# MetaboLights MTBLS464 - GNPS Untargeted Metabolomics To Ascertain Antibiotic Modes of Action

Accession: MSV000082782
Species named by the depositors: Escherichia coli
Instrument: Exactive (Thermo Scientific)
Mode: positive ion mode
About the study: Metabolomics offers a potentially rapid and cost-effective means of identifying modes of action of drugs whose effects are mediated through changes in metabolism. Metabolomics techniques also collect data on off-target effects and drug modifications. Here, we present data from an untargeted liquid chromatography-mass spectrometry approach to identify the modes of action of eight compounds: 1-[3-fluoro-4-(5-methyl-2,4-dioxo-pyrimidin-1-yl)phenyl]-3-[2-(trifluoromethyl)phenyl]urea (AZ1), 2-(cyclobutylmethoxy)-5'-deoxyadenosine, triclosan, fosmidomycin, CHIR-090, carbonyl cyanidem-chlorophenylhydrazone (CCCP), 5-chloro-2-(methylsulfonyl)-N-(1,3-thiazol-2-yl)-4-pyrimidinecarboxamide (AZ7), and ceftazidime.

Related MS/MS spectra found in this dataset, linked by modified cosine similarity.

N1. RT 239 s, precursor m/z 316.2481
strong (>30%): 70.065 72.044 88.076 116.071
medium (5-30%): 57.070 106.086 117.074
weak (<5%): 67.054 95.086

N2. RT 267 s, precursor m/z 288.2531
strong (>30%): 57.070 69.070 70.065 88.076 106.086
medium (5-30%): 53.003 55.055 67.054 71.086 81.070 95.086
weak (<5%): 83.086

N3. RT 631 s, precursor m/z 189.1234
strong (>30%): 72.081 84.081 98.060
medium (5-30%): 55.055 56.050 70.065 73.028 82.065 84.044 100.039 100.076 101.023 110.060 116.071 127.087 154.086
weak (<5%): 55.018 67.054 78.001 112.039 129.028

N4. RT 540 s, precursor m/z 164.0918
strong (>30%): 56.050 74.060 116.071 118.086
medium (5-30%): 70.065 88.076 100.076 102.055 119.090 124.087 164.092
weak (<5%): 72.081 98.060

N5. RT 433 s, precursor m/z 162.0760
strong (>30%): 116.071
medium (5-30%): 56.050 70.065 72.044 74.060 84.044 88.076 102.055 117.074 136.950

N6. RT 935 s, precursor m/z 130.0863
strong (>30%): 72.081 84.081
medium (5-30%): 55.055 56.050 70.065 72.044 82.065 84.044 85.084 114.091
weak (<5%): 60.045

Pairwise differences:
N4 = N5 +H2 (2.016)
N5 = N6 +O2 (31.990)
N1 = N5 +C11H22 (154.172)
N3 = N6 +C2H5NO (59.037)
N1 = N2 +CO (27.995)

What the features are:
N4: C6H13NO4, [M+H]+: Bicine or an isomer (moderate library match). O=C(O)CN(CCO)CCO
N5: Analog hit: Bicine | O=C(O)CN(CCO)CCO | [M+H]+ | delta -2.0157 | -H2. (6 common, 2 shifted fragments) Ion C6H12NO4+, neutral C6H11NO4. Likely change: two fewer hydrogens (one more ring or double bond). The link is tentative.
N6: C6H12NO2+; most likely C6H11NO2 as [M+H]+. No structure assigned. Likely class: Carboxylic acids and derivatives.
N1: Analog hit: aminoadipic-acid-C12:0 | CCCCCCCCCCCC(=O)NC(CCCC(=O)O)C(=O)O | [M+H]+ | delta -27.9949 | -CO. (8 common, 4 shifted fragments) Ion C17H34NO4+, neutral C17H33NO4. The scaffold is a hypothesis.
N3: The ion is C8H17N2O3+.
N2: The ion is C16H34NO3+. Likely class: Fatty Acyls. Confidence 1.00.
